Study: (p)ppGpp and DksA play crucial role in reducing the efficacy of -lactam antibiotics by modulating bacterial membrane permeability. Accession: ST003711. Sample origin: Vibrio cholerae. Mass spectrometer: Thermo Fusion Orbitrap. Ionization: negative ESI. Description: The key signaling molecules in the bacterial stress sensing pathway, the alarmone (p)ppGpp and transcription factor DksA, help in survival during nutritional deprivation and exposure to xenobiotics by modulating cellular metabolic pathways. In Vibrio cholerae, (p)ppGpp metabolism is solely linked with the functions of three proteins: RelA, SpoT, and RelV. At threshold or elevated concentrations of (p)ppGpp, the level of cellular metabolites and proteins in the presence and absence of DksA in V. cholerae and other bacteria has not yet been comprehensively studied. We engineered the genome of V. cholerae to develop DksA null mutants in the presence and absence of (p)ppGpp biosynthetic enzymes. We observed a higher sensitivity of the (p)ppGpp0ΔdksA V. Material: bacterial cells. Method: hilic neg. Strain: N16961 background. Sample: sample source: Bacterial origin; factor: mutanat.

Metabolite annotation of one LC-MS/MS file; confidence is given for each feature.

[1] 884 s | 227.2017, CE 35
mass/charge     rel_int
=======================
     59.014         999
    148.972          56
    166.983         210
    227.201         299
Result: Likely formula C14H28O2 ([M-H]-, ion C14H27O2-). Likely class: Fatty Acyls. (p = 0.94).
Chance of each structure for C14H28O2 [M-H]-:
  Dodecyl acetate, CCCCCCCCCCCCOC(C)=O, p=11%
  Myristic acid, CCCCCCCCCCCCCC(=O)O, p=10%
  none of these, p=79%
Peak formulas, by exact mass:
  59.014: C2H3O2-
  227.201: C14H27O2- precursor

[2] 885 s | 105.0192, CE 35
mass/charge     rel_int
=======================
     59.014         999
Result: Composition C3H5O4-; not identified further. (p = 1.00).
Peak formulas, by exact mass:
  59.014: C2H3O2- (CH2O2 lost)

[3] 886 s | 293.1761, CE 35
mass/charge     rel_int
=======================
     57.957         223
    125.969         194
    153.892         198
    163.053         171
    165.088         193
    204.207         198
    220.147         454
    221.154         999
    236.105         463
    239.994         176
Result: Composition C17H25O4-; not identified further. (p = 0.98).
Peak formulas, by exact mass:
  220.147: C14H20O2-•
  221.154: C14H21O2- (C3H4O2 lost)
  236.105: C13H16O4-•

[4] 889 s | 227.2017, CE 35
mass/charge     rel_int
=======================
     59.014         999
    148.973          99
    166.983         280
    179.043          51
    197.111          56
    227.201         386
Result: Likely formula C14H28O2 ([M-H]-, ion C14H27O2-). Likely class: Fatty Acyls. (p = 0.94).
Chance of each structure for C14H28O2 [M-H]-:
  Dodecyl acetate, CCCCCCCCCCCCOC(C)=O, p=11%
  Myristic acid, CCCCCCCCCCCCCC(=O)O, p=10%
  none of these, p=79%
Peak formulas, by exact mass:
  59.014: C2H3O2-
  227.201: C14H27O2- precursor

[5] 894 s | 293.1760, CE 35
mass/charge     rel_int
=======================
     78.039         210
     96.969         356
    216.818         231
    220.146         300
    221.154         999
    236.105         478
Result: Composition C17H25O4-; not identified further. (p = 1.00).
Peak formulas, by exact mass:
  220.146: C14H20O2-•
  221.154: C14H21O2- (C3H4O2 lost)
  236.105: C13H16O4-•

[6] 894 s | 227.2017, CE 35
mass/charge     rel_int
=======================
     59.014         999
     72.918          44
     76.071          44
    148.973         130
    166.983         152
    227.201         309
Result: Likely formula C14H28O2 ([M-H]-, ion C14H27O2-). Likely class: Fatty Acyls. (p = 0.94).
Chance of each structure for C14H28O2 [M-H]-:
  Dodecyl acetate, CCCCCCCCCCCCOC(C)=O, p=11%
  Myristic acid, CCCCCCCCCCCCCC(=O)O, p=10%
  none of these, p=79%
Peak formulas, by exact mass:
  59.014: C2H3O2-
  227.201: C14H27O2- precursor

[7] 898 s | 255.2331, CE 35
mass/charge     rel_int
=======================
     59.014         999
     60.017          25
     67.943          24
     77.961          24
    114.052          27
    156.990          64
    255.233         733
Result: Likely formula C16H32O2 ([M-H]-, ion C16H31O2-). Likely class: Fatty Acyls. (p = 0.94).
Chance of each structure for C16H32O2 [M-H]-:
  Palmitic acid, CCCCCCCCCCCCCCCC(=O)O, p=30%
  Tetradecyl acetate, CCCCCCCCCCCCCCOC(C)=O, p=7%
  none of these, p=63%
Peak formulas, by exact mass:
  59.014: C2H3O2-
  255.233: C16H31O2- precursor

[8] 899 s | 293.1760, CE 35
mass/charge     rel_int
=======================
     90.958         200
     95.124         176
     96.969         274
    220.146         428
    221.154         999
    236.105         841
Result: Composition C17H25O4-; not identified further. (p = 1.00).
Peak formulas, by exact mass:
  220.146: C14H20O2-•
  221.154: C14H21O2- (C3H4O2 lost)
  236.105: C13H16O4-•

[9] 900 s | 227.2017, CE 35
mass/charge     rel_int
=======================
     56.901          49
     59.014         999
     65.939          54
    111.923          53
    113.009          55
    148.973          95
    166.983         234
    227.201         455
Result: Likely formula C14H28O2 ([M-H]-, ion C14H27O2-). Likely class: Fatty Acyls. (p = 0.93).
Chance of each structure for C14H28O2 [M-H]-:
  Dodecyl acetate, CCCCCCCCCCCCOC(C)=O, p=11%
  Myristic acid, CCCCCCCCCCCCCC(=O)O, p=10%
  none of these, p=79%
Peak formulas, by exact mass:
  59.014: C2H3O2-
  227.201: C14H27O2- precursor

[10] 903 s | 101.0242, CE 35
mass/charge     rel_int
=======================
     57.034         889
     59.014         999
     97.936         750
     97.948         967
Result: Composition C4H5O3-; not identified further. (p = 0.93).
Peak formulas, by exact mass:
  57.034: C3H5O- (CO2 lost)
  59.014: C2H3O2- (C2H2O lost)

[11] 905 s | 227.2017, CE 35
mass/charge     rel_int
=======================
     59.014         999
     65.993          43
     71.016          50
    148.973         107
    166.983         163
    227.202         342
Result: Likely formula C14H28O2 ([M-H]-, ion C14H27O2-). Likely class: Fatty Acyls. (p = 0.94).
Chance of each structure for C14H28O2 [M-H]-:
  Dodecyl acetate, CCCCCCCCCCCCOC(C)=O, p=11%
  Myristic acid, CCCCCCCCCCCCCC(=O)O, p=10%
  none of these, p=79%
Peak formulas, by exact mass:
  59.014: C2H3O2-
  227.202: C14H27O2- precursor

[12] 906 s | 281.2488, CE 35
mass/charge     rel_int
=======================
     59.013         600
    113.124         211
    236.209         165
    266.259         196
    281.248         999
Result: Composition C18H33O2-; not identified further. (p = 0.92).
Peak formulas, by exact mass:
  59.013: C2H3O2-
  281.248: C18H33O2- precursor

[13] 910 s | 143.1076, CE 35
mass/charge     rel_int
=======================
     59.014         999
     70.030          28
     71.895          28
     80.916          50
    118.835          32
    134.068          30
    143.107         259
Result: Likely formula C8H16O2 ([M-H]-, ion C8H15O2-). (p = 0.95).
Chance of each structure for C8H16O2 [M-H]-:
  Hexyl acetate, CCCCCCOC(C)=O, p=25%
  none of these, p=75%
Peak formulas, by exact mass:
  59.014: C2H3O2- (C6H12 lost)
  143.107: C8H15O2- precursor

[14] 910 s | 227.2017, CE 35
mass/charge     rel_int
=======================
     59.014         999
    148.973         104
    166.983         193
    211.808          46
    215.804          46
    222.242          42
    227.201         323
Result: Likely formula C14H28O2 ([M-H]-, ion C14H27O2-). Likely class: Fatty Acyls. (p = 0.94).
Chance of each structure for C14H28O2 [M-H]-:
  Dodecyl acetate, CCCCCCCCCCCCOC(C)=O, p=11%
  Myristic acid, CCCCCCCCCCCCCC(=O)O, p=10%
  none of these, p=79%
Peak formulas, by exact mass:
  59.014: C2H3O2-
  227.201: C14H27O2- precursor

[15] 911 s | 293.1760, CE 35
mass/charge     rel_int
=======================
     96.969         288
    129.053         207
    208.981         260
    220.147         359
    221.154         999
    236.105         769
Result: Composition C17H25O4-; not identified further. (p = 1.00).
Peak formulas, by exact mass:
  220.147: C14H20O2-•
  221.154: C14H21O2- (C3H4O2 lost)
  236.105: C13H16O4-•

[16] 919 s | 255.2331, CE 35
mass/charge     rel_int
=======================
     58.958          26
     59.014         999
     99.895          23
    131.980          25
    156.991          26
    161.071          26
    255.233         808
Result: Likely formula C16H32O2 ([M-H]-, ion C16H31O2-). (p = 0.90).
Chance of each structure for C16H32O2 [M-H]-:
  Tetradecyl acetate, CCCCCCCCCCCCCCOC(C)=O, p=15%
  tetradecan-2-yl acetate, CCCCCCCCCCCCC(C)OC(C)=O, p=4%
  tetradecan-6-yl acetate, CCCCCCCCC(CCCCC)OC(C)=O, p=4%
  tetradecan-7-yl acetate, CCCCCCCC(CCCCCC)OC(C)=O, p=4%
  none of these, p=73%
Peak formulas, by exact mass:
  59.014: C2H3O2-
  255.233: C16H31O2- precursor

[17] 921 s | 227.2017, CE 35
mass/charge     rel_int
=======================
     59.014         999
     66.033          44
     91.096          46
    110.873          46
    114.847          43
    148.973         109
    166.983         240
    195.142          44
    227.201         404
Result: Likely formula C14H28O2 ([M-H]-, ion C14H27O2-). Likely class: Fatty Acyls. (p = 0.93).
Chance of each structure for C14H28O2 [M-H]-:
  Dodecyl acetate, CCCCCCCCCCCCOC(C)=O, p=11%
  Myristic acid, CCCCCCCCCCCCCC(=O)O, p=10%
  none of these, p=79%
Peak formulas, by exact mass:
  59.014: C2H3O2-
  227.201: C14H27O2- precursor

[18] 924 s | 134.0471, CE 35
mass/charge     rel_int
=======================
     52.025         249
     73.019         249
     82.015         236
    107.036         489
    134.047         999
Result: Composition C5H4N5-; not identified further. (p = 1.00).
Peak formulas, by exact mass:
  107.036: C4H3N4- (HCN lost)
  134.047: C5H4N5- precursor

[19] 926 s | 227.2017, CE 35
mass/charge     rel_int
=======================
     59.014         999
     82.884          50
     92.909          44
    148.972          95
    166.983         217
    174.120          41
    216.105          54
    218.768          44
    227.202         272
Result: Likely formula C14H28O2 ([M-H]-, ion C14H27O2-). Likely class: Fatty Acyls. (p = 0.93).
Chance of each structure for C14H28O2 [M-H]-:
  Dodecyl acetate, CCCCCCCCCCCCOC(C)=O, p=11%
  Myristic acid, CCCCCCCCCCCCCC(=O)O, p=10%
  none of these, p=79%
Peak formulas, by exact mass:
  59.014: C2H3O2-
  227.202: C14H27O2- precursor

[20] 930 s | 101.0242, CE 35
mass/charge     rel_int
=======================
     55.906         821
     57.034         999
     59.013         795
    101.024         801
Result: Composition C4H5O3-; not identified further. (p = 0.97).
Peak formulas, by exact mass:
  57.034: C3H5O- (CO2 lost)
  59.013: C2H3O2- (C2H2O lost)
  101.024: C4H5O3- precursor

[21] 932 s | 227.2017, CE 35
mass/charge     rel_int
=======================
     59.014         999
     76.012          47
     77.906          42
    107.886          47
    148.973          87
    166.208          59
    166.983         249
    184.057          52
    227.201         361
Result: Likely formula C14H28O2 ([M-H]-, ion C14H27O2-). Likely class: Fatty Acyls. (p = 0.93).
Chance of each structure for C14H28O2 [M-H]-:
  Dodecyl acetate, CCCCCCCCCCCCOC(C)=O, p=11%
  Myristic acid, CCCCCCCCCCCCCC(=O)O, p=10%
  none of these, p=79%
Peak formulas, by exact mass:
  59.014: C2H3O2-
  227.201: C14H27O2- precursor

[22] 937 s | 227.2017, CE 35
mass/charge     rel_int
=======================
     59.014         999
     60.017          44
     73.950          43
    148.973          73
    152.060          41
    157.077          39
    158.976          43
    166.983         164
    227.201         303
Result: Likely formula C14H28O2 ([M-H]-, ion C14H27O2-). Likely class: Fatty Acyls. (p = 0.93).
Chance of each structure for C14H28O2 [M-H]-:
  Dodecyl acetate, CCCCCCCCCCCCOC(C)=O, p=11%
  Myristic acid, CCCCCCCCCCCCCC(=O)O, p=10%
  none of these, p=79%
Peak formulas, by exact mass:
  59.014: C2H3O2-
  227.201: C14H27O2- precursor

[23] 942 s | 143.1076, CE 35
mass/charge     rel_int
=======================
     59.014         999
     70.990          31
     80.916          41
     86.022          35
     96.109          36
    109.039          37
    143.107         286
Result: Likely formula C8H16O2 ([M-H]-, ion C8H15O2-). (p = 0.97).
Chance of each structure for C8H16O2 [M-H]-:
  Hexyl acetate, CCCCCCOC(C)=O, p=25%
  none of these, p=75%
Peak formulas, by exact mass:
  59.014: C2H3O2- (C6H12 lost)
  143.107: C8H15O2- precursor

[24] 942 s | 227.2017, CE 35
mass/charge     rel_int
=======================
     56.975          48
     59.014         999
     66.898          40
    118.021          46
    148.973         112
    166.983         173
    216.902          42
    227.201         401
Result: Likely formula C14H28O2 ([M-H]-, ion C14H27O2-). Likely class: Fatty Acyls. (p = 0.94).
Chance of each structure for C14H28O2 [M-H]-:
  Dodecyl acetate, CCCCCCCCCCCCOC(C)=O, p=11%
  Myristic acid, CCCCCCCCCCCCCC(=O)O, p=10%
  none of these, p=79%
Peak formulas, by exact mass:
  59.014: C2H3O2-
  227.201: C14H27O2- precursor

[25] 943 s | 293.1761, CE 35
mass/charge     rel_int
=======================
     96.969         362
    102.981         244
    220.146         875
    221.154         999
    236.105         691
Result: Composition C17H25O4-; not identified further. (p = 1.00).
Peak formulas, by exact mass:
  220.146: C14H20O2-•
  221.154: C14H21O2- (C3H4O2 lost)
  236.105: C13H16O4-•

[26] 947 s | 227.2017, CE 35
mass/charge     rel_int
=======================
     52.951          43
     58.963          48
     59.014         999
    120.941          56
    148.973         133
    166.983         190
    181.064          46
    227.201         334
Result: Likely formula C14H28O2 ([M-H]-, ion C14H27O2-). Likely class: Fatty Acyls. (p = 0.93).
Chance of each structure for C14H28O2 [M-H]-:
  Dodecyl acetate, CCCCCCCCCCCCOC(C)=O, p=11%
  Myristic acid, CCCCCCCCCCCCCC(=O)O, p=10%
  none of these, p=79%
Peak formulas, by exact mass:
  59.014: C2H3O2-
  227.201: C14H27O2- precursor

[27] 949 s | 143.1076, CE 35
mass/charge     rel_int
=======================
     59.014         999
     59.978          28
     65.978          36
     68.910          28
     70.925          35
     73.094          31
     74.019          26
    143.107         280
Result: Likely formula C8H16O2 ([M-H]-, ion C8H15O2-). (p = 0.97).
Chance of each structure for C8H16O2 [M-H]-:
  Hexyl acetate, CCCCCCOC(C)=O, p=25%
  none of these, p=75%
Peak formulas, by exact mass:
  59.014: C2H3O2- (C6H12 lost)
  143.107: C8H15O2- precursor

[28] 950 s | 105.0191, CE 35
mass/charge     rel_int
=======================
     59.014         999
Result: Composition C3H5O4-; not identified further. (p = 1.00).
Peak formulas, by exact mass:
  59.014: C2H3O2- (CH2O2 lost)

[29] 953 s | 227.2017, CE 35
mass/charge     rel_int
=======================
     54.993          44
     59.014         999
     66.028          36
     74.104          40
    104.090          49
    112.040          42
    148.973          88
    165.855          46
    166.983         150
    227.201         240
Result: Likely formula C14H28O2 ([M-H]-, ion C14H27O2-). Likely class: Fatty Acyls. (p = 0.93).
Chance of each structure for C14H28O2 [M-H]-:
  Dodecyl acetate, CCCCCCCCCCCCOC(C)=O, p=11%
  Myristic acid, CCCCCCCCCCCCCC(=O)O, p=10%
  none of these, p=79%
Peak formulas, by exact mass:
  59.014: C2H3O2-
  227.201: C14H27O2- precursor
